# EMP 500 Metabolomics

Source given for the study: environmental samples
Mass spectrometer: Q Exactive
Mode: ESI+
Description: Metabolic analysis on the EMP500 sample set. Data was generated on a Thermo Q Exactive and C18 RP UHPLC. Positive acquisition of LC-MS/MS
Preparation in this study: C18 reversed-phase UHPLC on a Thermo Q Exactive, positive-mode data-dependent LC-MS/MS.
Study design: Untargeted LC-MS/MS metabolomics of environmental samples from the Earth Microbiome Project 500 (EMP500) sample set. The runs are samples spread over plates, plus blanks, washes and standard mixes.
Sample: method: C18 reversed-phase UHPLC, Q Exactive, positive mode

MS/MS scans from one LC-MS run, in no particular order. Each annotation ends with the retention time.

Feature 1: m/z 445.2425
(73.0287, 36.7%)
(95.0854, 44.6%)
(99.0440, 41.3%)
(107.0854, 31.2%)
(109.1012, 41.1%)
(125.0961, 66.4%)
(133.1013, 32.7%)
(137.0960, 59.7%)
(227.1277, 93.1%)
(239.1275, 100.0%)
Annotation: Composition C22H37O9+; not identified further. (p = 0.90). RT 3.3 min.
Peak formulas, by exact mass: 73.0287 = C3H5O2+ | 95.0854 = C7H11+ | 99.0440 = C5H7O2+ | 107.0854 = C8H11+ | 109.1012 = C8H13+ | 125.0961 = C8H13O+ | 133.1013 = C10H13+ | 137.0960 = C9H13O+ | 227.1277 = C12H19O4+ | 239.1275 = C13H19O4+

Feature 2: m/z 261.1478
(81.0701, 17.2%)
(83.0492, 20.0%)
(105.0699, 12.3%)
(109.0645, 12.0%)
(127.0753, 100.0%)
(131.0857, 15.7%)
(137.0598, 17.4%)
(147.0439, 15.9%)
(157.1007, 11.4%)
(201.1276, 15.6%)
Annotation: Composition C16H21O3+; not identified further. (p = 0.99). RT 3.7 min.
Peak formulas, by exact mass: 81.0701 = C6H9+ | 83.0492 = C5H7O+ | 105.0699 = C8H9+ | 109.0645 = C7H9O+ | 127.0753 = C7H11O2+ | 131.0857 = C10H11+ | 137.0598 = C8H9O2+ | 147.0439 = C9H7O2+ | 157.1007 = C12H13+ | 201.1276 = C14H17O+ loss of C2H4O2

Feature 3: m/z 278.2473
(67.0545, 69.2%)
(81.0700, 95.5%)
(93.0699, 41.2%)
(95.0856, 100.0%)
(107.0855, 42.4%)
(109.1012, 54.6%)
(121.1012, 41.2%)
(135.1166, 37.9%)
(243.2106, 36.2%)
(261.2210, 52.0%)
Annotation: Composition C18H32NO+; not identified further. (p = 0.98). RT 4.0 min.
Peak formulas, by exact mass: 67.0545 = C5H7+ | 81.0700 = C6H9+ | 93.0699 = C7H9+ | 95.0856 = C7H11+ | 107.0855 = C8H11+ | 109.1012 = C8H13+ | 121.1012 = C9H13+ | 135.1166 = C10H15+ | 243.2106 = C18H27+ loss of H2O + NH3 | 261.2210 = C18H29O+ loss of NH3

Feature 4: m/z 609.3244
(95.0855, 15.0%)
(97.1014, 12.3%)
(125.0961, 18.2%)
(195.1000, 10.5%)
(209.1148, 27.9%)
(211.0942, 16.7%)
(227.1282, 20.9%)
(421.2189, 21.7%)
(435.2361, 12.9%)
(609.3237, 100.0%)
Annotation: Likely formula C30H50O11 ([M+Na]+, ion C30H50NaO11+). Likely class: Glycerolipids. This ion alone may not settle the call. (p = 0.92). RT 4.0 min.
Peak formulas, by exact mass: 95.0855 = C7H11+ | 97.1014 = C7H13+ | 125.0961 = C8H13O+ | 195.1000 = C9H16NaO3+ | 209.1148 = C10H18NaO3+ | 211.0942 = C9H16NaO4+ | 227.1282 = C12H19O4+ | 421.2189 = C21H34NaO7+ | 609.3237 = precursor

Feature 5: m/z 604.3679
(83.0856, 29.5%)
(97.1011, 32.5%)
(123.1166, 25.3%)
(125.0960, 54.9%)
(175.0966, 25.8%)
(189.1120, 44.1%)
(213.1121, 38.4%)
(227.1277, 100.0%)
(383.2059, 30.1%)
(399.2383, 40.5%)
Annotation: Likely formula C30H50O11 ([M+NH4]+, ion C30H54NO11+). Likely class: Glycerolipids. (p = 0.99). RT 4.0 min.
Peak formulas, by exact mass: 83.0856 = C6H11+ | 97.1011 = C7H13+ | 123.1166 = C9H15+ | 125.0960 = C8H13O+ | 175.0966 = C8H15O4+ | 189.1120 = C9H17O4+ | 213.1121 = C11H17O4+ | 227.1277 = C12H19O4+ | 383.2059 = C20H31O7+ | 399.2383 = C21H35O7+

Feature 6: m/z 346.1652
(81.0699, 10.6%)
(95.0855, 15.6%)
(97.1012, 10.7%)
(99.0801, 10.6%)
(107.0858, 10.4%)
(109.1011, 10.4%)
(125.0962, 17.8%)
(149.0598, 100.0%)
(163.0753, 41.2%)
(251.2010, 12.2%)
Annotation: Likely formula C19H20O5 ([M+NH4]+, ion C19H24NO5+). (p = 0.93). RT 4.1 min.
Ranked candidates for C19H20O5 [M+NH4]+: 7% 3-(2-benzoyloxyethoxy)propyl benzoate, O=C(OCCCOCCOC(=O)c1ccccc1)c1ccccc1 | 6% 2-(2-benzoyloxypropoxy)ethyl benzoate, CC(COCCOC(=O)c1ccccc1)OC(=O)c1ccccc1 | 87% other
Peak formulas, by exact mass: 81.0699 = C6H9+ | 95.0855 = C7H11+ | 97.1012 = C7H13+ | 99.0801 = C6H11O+ | 107.0858 = C8H11+ | 109.1011 = C8H13+ | 125.0962 = C8H13O+ | 149.0598 = C9H9O2+ | 163.0753 = C10H11O2+

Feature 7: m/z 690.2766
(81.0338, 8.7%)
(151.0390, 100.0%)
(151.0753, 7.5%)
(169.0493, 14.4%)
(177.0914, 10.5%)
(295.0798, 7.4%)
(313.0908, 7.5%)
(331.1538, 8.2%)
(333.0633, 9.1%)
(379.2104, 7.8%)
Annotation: Likely formula C34H40O14 ([M+NH4]+, ion C34H44NO14+). Likely class: Tannins. (p = 0.95). RT 2.6 min.
Ranked candidates for C34H40O14 [M+NH4]+: 9% COc1cc(C(=O)OCC2OC(OCC3c4cc(CCCO)cc(OC)c4OC3c3ccc(O)c(OC)c3)C(O)C(O)C2O)ccc1O (in silico) | 8% Saccharumoside A, COc1cc(C(=O)OCC2OC(Oc3ccc(C4Oc5c(OC)cc(CCCO)cc5C4CO)cc3OC)C(O)C(O)C2O)ccc1O | 7% COc1cc(OC2OC(COC(=O)c3ccc(O)c(OC)c3)C(O)C(O)C2O)cc(C2Oc3c(OC)cc(CCCO)cc3C2CO)c1 | 76% other
Peak formulas, by exact mass: 81.0338 = C5H5O+ | 151.0390 = C8H7O3+ | 151.0753 = C9H11O2+ | 169.0493 = C8H9O4+ | 177.0914 = C11H13O2+ | 295.0798 = C14H15O7+ | 313.0908 = C14H17O8+ | 331.1538 = C19H23O5+ | 379.2104 = C21H31O6+

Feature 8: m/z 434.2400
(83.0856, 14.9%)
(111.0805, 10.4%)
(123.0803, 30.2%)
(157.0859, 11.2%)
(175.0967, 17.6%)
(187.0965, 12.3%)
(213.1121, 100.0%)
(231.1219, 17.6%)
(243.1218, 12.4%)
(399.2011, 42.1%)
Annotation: Likely formula C20H32O9 ([M+NH4]+, ion C20H36NO9+). (p = 0.99). RT 2.9 min.
Peak formulas, by exact mass: 83.0856 = C6H11+ | 111.0805 = C7H11O+ | 123.0803 = C8H11O+ | 157.0859 = C8H13O3+ | 175.0967 = C8H15O4+ | 187.0965 = C9H15O4+ | 213.1121 = C11H17O4+ | 231.1219 = C11H19O5+ | 243.1218 = C12H19O5+ | 399.2011 = C20H31O8+ loss of H2O + NH3

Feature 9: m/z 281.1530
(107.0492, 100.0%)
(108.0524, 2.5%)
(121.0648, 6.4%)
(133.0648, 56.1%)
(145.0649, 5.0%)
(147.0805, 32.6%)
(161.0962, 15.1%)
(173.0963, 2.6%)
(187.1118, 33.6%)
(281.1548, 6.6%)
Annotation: Composition C19H21O2+; not identified further. (p = 0.98). RT 2.3 min.
Peak formulas, by exact mass: 107.0492 = C7H7O+ | 121.0648 = C8H9O+ | 133.0648 = C9H9O+ | 145.0649 = C10H9O+ | 147.0805 = C10H11O+ | 161.0962 = C11H13O+ | 187.1118 = C13H15O+ loss of C6H6O | 281.1548 = precursor

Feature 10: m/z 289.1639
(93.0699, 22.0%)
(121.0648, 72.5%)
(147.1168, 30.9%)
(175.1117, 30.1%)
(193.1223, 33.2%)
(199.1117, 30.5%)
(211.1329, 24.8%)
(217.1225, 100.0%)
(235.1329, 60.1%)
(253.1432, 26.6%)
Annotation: Likely formula C14H24O6 ([M+H]+, ion C14H25O6+). (p = 0.99). RT 2.1 min.
Ranked candidates for C14H24O6 [M+H]+: 30% 3,10-dihydroxy-4,9-dimethyldodec-6-enedioic acid, CC(CC=CCC(C)C(O)CC(=O)O)C(O)CC(=O)O | 70% other
Peak formulas, by exact mass: 93.0699 = C7H9+ | 121.0648 = C8H9O+ | 147.1168 = C11H15+ | 175.1117 = C12H15O+ | 193.1223 = C12H17O2+ loss of C2H8O4 | 199.1117 = C14H15O+ loss of H10O5 | 211.1329 = C12H19O3+ loss of C2H6O3 | 217.1225 = C14H17O2+ loss of H8O4 | 235.1329 = C14H19O3+ loss of 3 H2O | 253.1432 = C14H21O4+ loss of 2 H2O

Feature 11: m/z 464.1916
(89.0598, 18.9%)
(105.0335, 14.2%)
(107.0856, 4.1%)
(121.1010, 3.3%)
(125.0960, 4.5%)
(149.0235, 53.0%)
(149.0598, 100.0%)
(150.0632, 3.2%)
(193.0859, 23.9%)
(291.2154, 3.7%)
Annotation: Likely formula C23H26O9 ([M+NH4]+, ion C23H30NO9+). Likely class: Benzene and substituted derivatives. (p = 0.98). RT 3.4 min.
Ranked candidates for C23H26O9 [M+NH4]+: 23% O=C(OCCOCCOC(=O)c1ccccc1C(=O)OCCOCCO)c1ccccc1 (in silico) | 77% other
Peak formulas, by exact mass: 89.0598 = C4H9O2+ | 105.0335 = C7H5O+ | 107.0856 = C8H11+ | 125.0960 = C8H13O+ | 149.0235 = C8H5O3+ | 149.0598 = C9H9O2+ | 193.0859 = C11H13O3+

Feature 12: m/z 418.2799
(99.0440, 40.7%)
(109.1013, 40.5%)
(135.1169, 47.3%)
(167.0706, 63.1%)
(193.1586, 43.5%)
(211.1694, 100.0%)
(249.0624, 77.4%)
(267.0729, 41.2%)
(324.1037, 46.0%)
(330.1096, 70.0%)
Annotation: Likely formula C21H36O7 ([M+NH4]+, ion C21H40NO7+). (p = 0.91). RT 2.3 min.
Peak formulas, by exact mass: 99.0440 = C5H7O2+ | 109.1013 = C8H13+ | 135.1169 = C10H15+ | 167.0706 = C9H11O3+ | 193.1586 = C13H21O+ | 211.1694 = C13H23O2+

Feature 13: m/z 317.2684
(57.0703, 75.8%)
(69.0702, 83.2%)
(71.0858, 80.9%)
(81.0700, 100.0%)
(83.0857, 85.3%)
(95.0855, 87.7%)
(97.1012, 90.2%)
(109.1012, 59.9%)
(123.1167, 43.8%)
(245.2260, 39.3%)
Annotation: Formula C18H36O4, ion [M+H]+. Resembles 9,10-Dihydroxystearic acid (CCCCCCCCC(O)C(O)CCCCCCCC(=O)O) but not peak for peak; possibly an isomer. Lipid shorthand: FA 18:0;O2. Branching and double-bond position are not determined by this spectrum. Belongs to Fatty Acyls. RT 4.1 min.
Peak formulas, by exact mass: 57.0703 = C4H9+ | 69.0702 = C5H9+ | 71.0858 = C5H11+ | 81.0700 = C6H9+ | 83.0857 = C6H11+ | 95.0855 = C7H11+ | 97.1012 = C7H13+ | 109.1012 = C8H13+

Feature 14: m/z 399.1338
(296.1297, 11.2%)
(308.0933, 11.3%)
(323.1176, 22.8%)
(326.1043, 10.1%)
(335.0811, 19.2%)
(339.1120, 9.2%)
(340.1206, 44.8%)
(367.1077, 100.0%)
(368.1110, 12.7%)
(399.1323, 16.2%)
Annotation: Likely formula C24H18N2O4 ([M+H]+, ion C24H19N2O4+). Likely class: Indoles and derivatives. (p = 0.96). RT 4.1 min.
Peak formulas, by exact mass: 308.0933 = C18H14NO4+ loss of C6H5N | 323.1176 = C22H15N2O+ loss of C2H4O3 | 326.1043 = C21H14N2O2+• | 339.1120 = C22H15N2O2+ loss of C2H4O2 | 340.1206 = C22H16N2O2+• | 367.1077 = C23H15N2O3+ loss of CH4O | 399.1323 = precursor

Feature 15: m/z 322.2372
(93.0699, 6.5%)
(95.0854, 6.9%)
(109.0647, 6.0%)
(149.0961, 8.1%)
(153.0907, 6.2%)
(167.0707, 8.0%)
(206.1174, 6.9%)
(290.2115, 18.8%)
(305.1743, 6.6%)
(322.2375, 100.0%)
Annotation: Composition C19H32NO3+; not identified further. (p = 1.00). RT 3.2 min.
Peak formulas, by exact mass: 93.0699 = C7H9+ | 95.0854 = C7H11+ | 109.0647 = C7H9O+ | 149.0961 = C10H13O+ | 153.0907 = C9H13O2+ | 167.0707 = C9H11O3+ | 206.1174 = C12H16NO2+ | 290.2115 = C18H28NO2+ loss of CH4O | 322.2375 = precursor

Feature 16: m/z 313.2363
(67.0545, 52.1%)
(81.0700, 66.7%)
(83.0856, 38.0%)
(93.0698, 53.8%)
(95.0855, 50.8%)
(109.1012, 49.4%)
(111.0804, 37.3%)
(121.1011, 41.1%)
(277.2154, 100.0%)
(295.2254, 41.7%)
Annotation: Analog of FA 18:3;O; mass difference +18.0106, +H2O. That gives C18H33O4+. Reads as water added: a hydrated form, or a less dehydrated ion of the same compound. The scaffold is a hypothesis. RT 3.1 min.
Peak formulas, by exact mass: 67.0545 = C5H7+ | 81.0700 = C6H9+ | 83.0856 = C6H11+ | 93.0698 = C7H9+ | 95.0855 = C7H11+ | 109.1012 = C8H13+ | 111.0804 = C7H11O+ | 121.1011 = C9H13+ | 277.2154 = C18H29O2+ loss of 2 H2O | 295.2254 = C18H31O3+ loss of H2O

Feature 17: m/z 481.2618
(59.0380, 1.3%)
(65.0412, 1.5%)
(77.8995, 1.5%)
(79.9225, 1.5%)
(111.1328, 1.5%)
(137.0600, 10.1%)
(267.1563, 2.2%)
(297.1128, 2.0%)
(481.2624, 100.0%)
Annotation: Likely formula C21H38N4O7 ([M+Na]+, ion C21H38N4NaO7+). This ion alone may not settle the call. (p = 0.91). RT 2.0 min.
Peak formulas, by exact mass: 137.0600 = C8H9O2+ | 481.2624 = precursor

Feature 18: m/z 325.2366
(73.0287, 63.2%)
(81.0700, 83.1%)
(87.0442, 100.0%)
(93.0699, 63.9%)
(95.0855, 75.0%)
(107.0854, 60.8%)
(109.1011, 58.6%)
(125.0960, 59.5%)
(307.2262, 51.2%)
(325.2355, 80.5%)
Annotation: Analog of FA 18:3;O; mass difference +30.0106, +CH2O. So [M+H]+ of C19H32O4. The formula is firmer than the structure. RT 4.2 min.
Peak formulas, by exact mass: 81.0700 = C6H9+ | 87.0442 = C4H7O2+ | 93.0699 = C7H9+ | 95.0855 = C7H11+ | 107.0854 = C8H11+ | 109.1011 = C8H13+ | 125.0960 = C8H13O+ | 307.2262 = C19H31O3+ loss of H2O | 325.2355 = precursor

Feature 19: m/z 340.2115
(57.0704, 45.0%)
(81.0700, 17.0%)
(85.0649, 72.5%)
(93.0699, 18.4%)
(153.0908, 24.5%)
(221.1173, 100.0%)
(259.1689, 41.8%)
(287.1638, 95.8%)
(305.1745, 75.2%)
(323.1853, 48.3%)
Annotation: Likely formula C18H26O5 ([M+NH4]+, ion C18H30NO5+). (p = 0.98). RT 3.9 min.
Peak formulas, by exact mass: 57.0704 = C4H9+ | 81.0700 = C6H9+ | 85.0649 = C5H9O+ | 93.0699 = C7H9+ | 153.0908 = C9H13O2+ | 221.1173 = C13H17O3+ | 259.1689 = C17H23O2+ loss of CH7NO3 | 287.1638 = C18H23O3+ loss of 2 H2O + NH3 | 305.1745 = C18H25O4+ loss of H2O + NH3 | 323.1853 = C18H27O5+ loss of NH3

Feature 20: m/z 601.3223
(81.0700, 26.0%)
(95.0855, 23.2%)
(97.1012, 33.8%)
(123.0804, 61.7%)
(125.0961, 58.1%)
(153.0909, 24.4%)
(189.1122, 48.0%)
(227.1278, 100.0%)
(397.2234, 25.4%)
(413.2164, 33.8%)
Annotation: Likely formula C30H48O12 ([M+H]+, ion C30H49O12+). (p = 0.92). RT 3.8 min.
Peak formulas, by exact mass: 81.0700 = C6H9+ | 95.0855 = C7H11+ | 97.1012 = C7H13+ | 123.0804 = C8H11O+ | 125.0961 = C8H13O+ | 153.0909 = C9H13O2+ | 189.1122 = C9H17O4+ | 227.1278 = C12H19O4+ | 397.2234 = C21H33O7+ | 413.2164 = C21H33O8+

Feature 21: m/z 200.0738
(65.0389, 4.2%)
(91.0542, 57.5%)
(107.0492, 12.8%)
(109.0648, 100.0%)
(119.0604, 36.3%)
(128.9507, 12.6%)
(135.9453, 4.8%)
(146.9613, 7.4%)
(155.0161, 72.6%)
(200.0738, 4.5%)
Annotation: Composition C9H14NO2S+; not identified further. Likely class: Benzene and substituted derivatives. (p = 1.00). RT 2.9 min.
Peak formulas, by exact mass: 65.0389 = C5H5+ | 91.0542 = C7H7+ | 107.0492 = C7H7O+ loss of C2H7NOS | 109.0648 = C7H9O+ loss of C2H5NOS | 155.0161 = C7H7O2S+ loss of C2H7N | 200.0738 = precursor

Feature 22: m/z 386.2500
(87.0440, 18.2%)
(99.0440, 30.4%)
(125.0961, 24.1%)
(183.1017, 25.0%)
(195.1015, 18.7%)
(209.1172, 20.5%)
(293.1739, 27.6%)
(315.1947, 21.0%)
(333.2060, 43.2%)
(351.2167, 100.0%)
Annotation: Likely formula C20H32O6 ([M+NH4]+, ion C20H36NO6+). (p = 0.93). RT 3.0 min.
Peak formulas, by exact mass: 87.0440 = C4H7O2+ | 99.0440 = C5H7O2+ | 125.0961 = C8H13O+ | 183.1017 = C10H15O3+ | 195.1015 = C11H15O3+ | 209.1172 = C12H17O3+ | 293.1739 = C17H25O4+ loss of C3H11NO2 | 315.1947 = C20H27O3+ loss of H9NO3 | 333.2060 = C20H29O4+ loss of 2 H2O + NH3 | 351.2167 = C20H31O5+ loss of H2O + NH3

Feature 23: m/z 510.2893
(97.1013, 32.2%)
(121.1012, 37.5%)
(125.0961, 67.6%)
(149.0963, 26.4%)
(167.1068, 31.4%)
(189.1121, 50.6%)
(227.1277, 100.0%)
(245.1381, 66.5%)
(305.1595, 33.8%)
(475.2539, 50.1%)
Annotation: Likely formula C23H40O11 ([M+NH4]+, ion C23H44NO11+). (p = 1.00). RT 2.9 min.
Peak formulas, by exact mass: 97.1013 = C7H13+ | 121.1012 = C9H13+ | 125.0961 = C8H13O+ | 149.0963 = C10H13O+ | 167.1068 = C10H15O2+ | 189.1121 = C9H17O4+ | 227.1277 = C12H19O4+ | 245.1381 = C12H21O5+ | 305.1595 = C14H25O7+ | 475.2539 = C23H39O10+ loss of H2O + NH3

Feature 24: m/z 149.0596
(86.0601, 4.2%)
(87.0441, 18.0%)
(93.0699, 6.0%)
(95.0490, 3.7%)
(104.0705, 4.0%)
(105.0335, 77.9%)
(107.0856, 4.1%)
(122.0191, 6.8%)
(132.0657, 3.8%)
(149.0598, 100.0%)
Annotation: Likely formula C9H8O2 ([M+H]+, ion C9H9O2+). (p = 0.92). RT 2.8 min.
Ranked candidates for C9H8O2 [M+H]+: 13% Vinyl benzoate, C=COC(=O)c1ccccc1 | 5% 2,4-benzodioxepine, C1=c2ccccc2=COCO1 | 82% other
Peak formulas, by exact mass: 93.0699 = C7H9+ loss of C2O2 | 95.0490 = C6H7O+ loss of C3H2O | 105.0335 = C7H5O+ loss of C2H4O | 149.0598 = precursor

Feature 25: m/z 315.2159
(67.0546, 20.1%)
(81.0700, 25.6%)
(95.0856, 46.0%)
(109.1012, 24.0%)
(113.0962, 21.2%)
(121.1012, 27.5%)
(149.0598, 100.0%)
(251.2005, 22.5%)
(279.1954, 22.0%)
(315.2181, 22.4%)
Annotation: Likely formula C17H30O5 ([M+H]+, ion C17H31O5+). (p = 0.82). RT 3.7 min.
Peak formulas, by exact mass: 67.0546 = C5H7+ | 81.0700 = C6H9+ | 95.0856 = C7H11+ | 109.1012 = C8H13+ | 113.0962 = C7H13O+ | 121.1012 = C9H13+ | 149.0598 = C9H9O2+ | 251.2005 = C16H27O2+ loss of CH2O2 + H2O | 279.1954 = C17H27O3+ loss of 2 H2O | 315.2181 = precursor

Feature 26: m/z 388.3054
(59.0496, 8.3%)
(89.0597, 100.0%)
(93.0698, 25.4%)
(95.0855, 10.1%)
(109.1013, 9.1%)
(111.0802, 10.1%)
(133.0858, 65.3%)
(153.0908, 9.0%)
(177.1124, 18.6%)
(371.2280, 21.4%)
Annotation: Likely formula C21H38O5 ([M+NH4]+, ion C21H42NO5+). (p = 0.93). RT 3.8 min.
Peak formulas, by exact mass: 59.0496 = C3H7O+ | 93.0698 = C7H9+ | 95.0855 = C7H11+ | 109.1013 = C8H13+ | 111.0802 = C7H11O+ | 153.0908 = C9H13O2+
